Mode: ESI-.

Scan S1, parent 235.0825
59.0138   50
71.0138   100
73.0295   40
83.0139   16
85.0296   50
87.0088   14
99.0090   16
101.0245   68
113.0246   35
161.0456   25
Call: Ion formula C9H15O7-; adduct and structure open. Confidence 0.99. CE 27.5.
Peak formulas, by exact mass: 59.0138 = C2H3O2-; 71.0138 = C3H3O2-; 73.0295 = C3H5O2-; 83.0139 = C4H3O2-; 85.0296 = C4H5O2-; 87.0088 = C3H3O3-; 99.0090 = C4H3O3-; 101.0245 = C4H5O3-; 113.0246 = C5H5O3-; 161.0456 = C6H9O5-

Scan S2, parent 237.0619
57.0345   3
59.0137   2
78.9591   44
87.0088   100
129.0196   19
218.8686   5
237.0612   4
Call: Ion C8H13O8-, likely [M-H]- of C8H14O8; structure open. Confidence 0.95. CE 27.5.
Peak formulas, by exact mass: 87.0088 = C3H3O3-; 129.0196 = C5H5O4-; 237.0612 = C8H13O8- (precursor)
Structure candidates for C8H14O8 [M-H]-, most likely first: 3-Deoxy-manno-oct-2-ulosonic acid, O=C(O)C1(O)CC(O)C(O)C(C(O)CO)O1 34%; O=C(O)C(=O)CC(O)C(O)C(O)C(O)CO 14%; O=C(O)C(O)C1OC(CO)C(O)C(O)C1O 6%; none of these 46%

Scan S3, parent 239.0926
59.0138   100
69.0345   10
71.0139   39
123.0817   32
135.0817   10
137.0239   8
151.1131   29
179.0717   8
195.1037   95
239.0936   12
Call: Ion C12H15O5-, likely [M-H]- of C12H16O5; structure open. Confidence 0.99. CE 27.5.
Peak formulas, by exact mass: 59.0138 = C2H3O2-; 69.0345 = C4H5O-; 71.0139 = C3H3O2-; 123.0817 = C8H11O-; 135.0817 = C9H11O-; 137.0239 = C7H5O3-; 151.1131 = C10H15O-; 179.0717 = C10H11O3-; 195.1037 = C11H15O3-; 239.0936 = C12H15O5- (precursor)
Structure candidates for C12H16O5 [M-H]-, most likely first: 3-methyl-5-carboxypropyl-2-furanpropanoic acid, Cc1cc(CCCC(=O)O)oc1CCC(=O)O 19%; 4-[5-(3-carboxypropyl)furan-2-yl]butanoic acid, O=C(O)CCCc1ccc(CCCC(=O)O)o1 15%; O=C(O)CCC1=CC(CCC(=O)O)CCC1=O 6%; none of these 60%

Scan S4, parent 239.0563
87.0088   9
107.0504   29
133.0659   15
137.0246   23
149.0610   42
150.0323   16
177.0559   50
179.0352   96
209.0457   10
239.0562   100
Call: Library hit: Eucomic acid; C11H12O6; [M-H]-; O=C(O)CC(O)(Cc1ccc(O)cc1)C(=O)O. Class: Phenylpropanoids and polyketides / Phenylpropanoic acids. CE 27.5.
Peak formulas, by exact mass: 87.0088 = C3H3O3-; 107.0504 = C7H7O- (*Cc1ccc(O)cc1); 133.0659 = C9H9O-; 149.0610 = C9H9O2-; 177.0559 = C10H9O3-; 179.0352 = C9H7O4- (*C(O)(Cc1ccc(O)cc1)C(=O)O); 239.0562 = C11H11O6- (precursor)

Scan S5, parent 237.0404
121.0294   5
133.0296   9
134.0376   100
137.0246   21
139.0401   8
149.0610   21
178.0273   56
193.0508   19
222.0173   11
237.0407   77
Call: Ion C11H9O6-, likely [M-H]- of C11H10O6; structure open. Likely class: Cinnamic acids and derivatives. Confidence 0.97. CE 27.5.
Peak formulas, by exact mass: 121.0294 = C7H5O2-; 133.0296 = C8H5O2-; 134.0376 = C8H6O2-•; 137.0246 = C7H5O3-; 139.0401 = C7H7O3-; 149.0610 = C9H9O2-; 178.0273 = C9H6O4-•; 193.0508 = C10H9O4-; 222.0173 = C10H6O6-•; 237.0407 = C11H9O6- (precursor)
Structure candidates for C11H10O6 [M-H]-, most likely first: 5-[(E)-2-carboxyethenyl]-2-hydroxy-3-methoxybenzoic acid, COc1cc(C=CC(=O)O)cc(C(=O)O)c1O 30%; 2-[(4-hydroxy-3-methoxyphenyl)methylidene]propanedioic acid, COc1cc(C=C(C(=O)O)C(=O)O)ccc1O 8%; 2-[(3-hydroxy-4-methoxyphenyl)methylidene]propanedioic acid, COc1ccc(C=C(C(=O)O)C(=O)O)cc1O 3%; none of these 59%

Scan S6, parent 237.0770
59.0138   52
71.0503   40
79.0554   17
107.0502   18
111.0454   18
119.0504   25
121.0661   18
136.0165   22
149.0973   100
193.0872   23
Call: Ion C12H13O5-, likely [M-H]- of C12H14O5; structure open. Confidence 0.98. CE 27.5.
Peak formulas, by exact mass: 59.0138 = C2H3O2-; 71.0503 = C4H7O-; 79.0554 = C6H7-; 107.0502 = C7H7O-; 111.0454 = C6H7O2-; 119.0504 = C8H7O-; 121.0661 = C8H9O-; 136.0165 = C7H4O3-•; 149.0973 = C10H13O-; 193.0872 = C11H13O3-

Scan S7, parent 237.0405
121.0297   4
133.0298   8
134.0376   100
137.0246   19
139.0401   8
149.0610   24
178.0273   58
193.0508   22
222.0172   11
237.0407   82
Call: Ion C11H9O6-, likely [M-H]- of C11H10O6; structure open. Likely class: Cinnamic acids and derivatives. Confidence 0.98. CE 27.5.
Peak formulas, by exact mass: 121.0297 = C7H5O2-; 133.0298 = C8H5O2-; 134.0376 = C8H6O2-•; 137.0246 = C7H5O3-; 139.0401 = C7H7O3-; 149.0610 = C9H9O2-; 178.0273 = C9H6O4-•; 193.0508 = C10H9O4-; 222.0172 = C10H6O6-•; 237.0407 = C11H9O6- (precursor)
Structure candidates for C11H10O6 [M-H]-, most likely first: 5-[(E)-2-carboxyethenyl]-2-hydroxy-3-methoxybenzoic acid, COc1cc(C=CC(=O)O)cc(C(=O)O)c1O 30%; 2-[(4-hydroxy-3-methoxyphenyl)methylidene]propanedioic acid, COc1cc(C=C(C(=O)O)C(=O)O)ccc1O 8%; 2-[(3-hydroxy-4-methoxyphenyl)methylidene]propanedioic acid, COc1ccc(C=C(C(=O)O)C(=O)O)cc1O 3%; none of these 59%

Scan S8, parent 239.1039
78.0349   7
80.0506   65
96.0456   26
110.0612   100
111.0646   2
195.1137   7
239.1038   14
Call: Ion C11H15N2O4-, likely [M-H]- of C11H16N2O4; structure open. Confidence 0.95. CE 27.5.
Peak formulas, by exact mass: 78.0349 = C5H4N-; 80.0506 = C5H6N-; 96.0456 = C5H6NO-; 110.0612 = C6H8NO-; 195.1137 = C10H15N2O2-; 239.1038 = C11H15N2O4- (precursor)

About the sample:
Organism listed for the study: Lygodium japonicum
Mass spectrometer: Q Exactive
Study: Reference metabolome of Lygodium japonicum, several tissues, redundant spectra removed
